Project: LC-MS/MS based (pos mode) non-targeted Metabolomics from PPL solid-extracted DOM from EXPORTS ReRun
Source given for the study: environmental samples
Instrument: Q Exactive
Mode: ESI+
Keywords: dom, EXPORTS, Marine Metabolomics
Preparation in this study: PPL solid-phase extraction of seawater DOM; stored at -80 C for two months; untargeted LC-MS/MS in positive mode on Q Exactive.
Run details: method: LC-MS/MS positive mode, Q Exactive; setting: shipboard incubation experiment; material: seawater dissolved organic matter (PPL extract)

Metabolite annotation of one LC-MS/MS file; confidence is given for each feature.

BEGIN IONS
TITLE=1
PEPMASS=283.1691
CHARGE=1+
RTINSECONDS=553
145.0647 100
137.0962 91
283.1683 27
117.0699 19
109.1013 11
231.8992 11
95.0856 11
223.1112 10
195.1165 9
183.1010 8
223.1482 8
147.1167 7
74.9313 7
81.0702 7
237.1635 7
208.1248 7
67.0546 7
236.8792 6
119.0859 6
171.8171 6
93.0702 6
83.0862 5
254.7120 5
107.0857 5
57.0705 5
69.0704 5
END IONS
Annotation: Composition C19H23O2+; not identified further.
Assigned peaks: 283.1683: precursor | 237.1635: C18H21+ | 223.1482: C17H19+ | 195.1165: C15H15+ | 147.1167: C11H15+ | 145.0647: C10H9O+ | 137.0962: C9H13O+ | 119.0859: C9H11+ | 117.0699: C9H9+ | 109.1013: C8H13+ | 107.0857: C8H11+ | 95.0856: C7H11+ | 93.0702: C7H9+ | 83.0862: C6H11+ | 81.0702: C6H9+ | 69.0704: C5H9+ | 67.0546: C5H7+ | 57.0705: C4H9+

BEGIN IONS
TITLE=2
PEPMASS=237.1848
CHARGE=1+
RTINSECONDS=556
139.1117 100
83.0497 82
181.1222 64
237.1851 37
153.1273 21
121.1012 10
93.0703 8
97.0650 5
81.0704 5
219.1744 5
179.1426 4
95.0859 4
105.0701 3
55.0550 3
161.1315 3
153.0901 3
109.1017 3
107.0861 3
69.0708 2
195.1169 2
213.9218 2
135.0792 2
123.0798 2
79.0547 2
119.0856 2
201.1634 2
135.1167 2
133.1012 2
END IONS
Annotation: Ion C15H25O2+, likely [M+H]+ of C15H24O2; structure open. Class: Prenol lipids.
Assigned peaks: 237.1851: precursor | 219.1744: C15H23O+ | 181.1222: C11H17O2+ | 153.1273: C10H17O+ | 139.1117: C9H15O+ | 121.1012: C9H13+ | 97.0650: C6H9O+ | 93.0703: C7H9+ | 83.0497: C5H7O+ | 81.0704: C6H9+

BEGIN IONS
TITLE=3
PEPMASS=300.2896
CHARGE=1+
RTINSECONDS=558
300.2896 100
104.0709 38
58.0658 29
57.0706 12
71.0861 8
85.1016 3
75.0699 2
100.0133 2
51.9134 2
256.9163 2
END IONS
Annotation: Composition C18H38NO2+; not identified further.
Assigned peaks: 300.2896: precursor | 104.0709: C4H10NO2+ | 85.1016: C6H13+ | 71.0861: C5H11+ | 58.0658: C3H8N+ | 57.0706: C4H9+
Candidates, with the chance of each: laurcetium, CCCCCCCCCCCC[N+](C)(C)CC(=O)OCC as [M]+: 0.06 | carboxymethyl-dimethyl-tetradecylazanium, CCCCCCCCCCCCCC[N+](C)(C)CC(=O)O as [M+H]+: 0.04 | not listed: 0.90

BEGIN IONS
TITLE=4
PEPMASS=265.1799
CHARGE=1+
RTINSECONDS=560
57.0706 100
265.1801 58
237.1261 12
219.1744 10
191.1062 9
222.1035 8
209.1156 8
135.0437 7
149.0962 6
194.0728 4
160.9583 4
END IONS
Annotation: Ion C16H25O3+, likely [M+H]+ of C16H24O3; structure open.
Assigned peaks: 265.1801: precursor | 219.1744: C15H23O+ | 191.1062: C12H15O2+ | 149.0962: C10H13O+ | 135.0437: C8H7O2+ | 57.0706: C4H9+
Candidates for C16H24O3 [M+H]+, with the chance of each: 2-(3,5-ditert-butyl-4-hydroxyphenyl)acetic acid, CC(C)(C)c1cc(CC(=O)O)cc(C(C)(C)C)c1O: 0.13 | 1-(3,5-ditert-butyl-4-hydroxyphenyl)-2-hydroxyethanone, CC(C)(C)c1cc(C(=O)CO)cc(C(C)(C)C)c1O (in silico): 0.03 | not listed: 0.84

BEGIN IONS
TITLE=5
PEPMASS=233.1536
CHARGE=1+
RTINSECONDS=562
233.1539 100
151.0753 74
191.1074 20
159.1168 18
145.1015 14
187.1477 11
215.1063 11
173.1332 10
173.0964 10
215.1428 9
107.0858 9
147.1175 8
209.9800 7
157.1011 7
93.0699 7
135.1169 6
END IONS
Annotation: Composition C15H21O2+; not identified further.
Assigned peaks: 233.1539: precursor | 215.1428: C15H19O+ | 191.1074: C12H15O2+ | 187.1477: C14H19+ | 173.1332: C13H17+ | 173.0964: C12H13O+ | 159.1168: C12H15+ | 157.1011: C12H13+ | 151.0753: C9H11O2+ | 147.1175: C11H15+ | 145.1015: C11H13+ | 135.1169: C10H15+ | 107.0858: C8H11+ | 93.0699: C7H9+
Candidates for C15H20O2 [M+H]+, with the chance of each: Helenine, C=C1C(=O)OC2CC3(C)CCCC(C)C3=CC12: 0.28 | not listed: 0.72
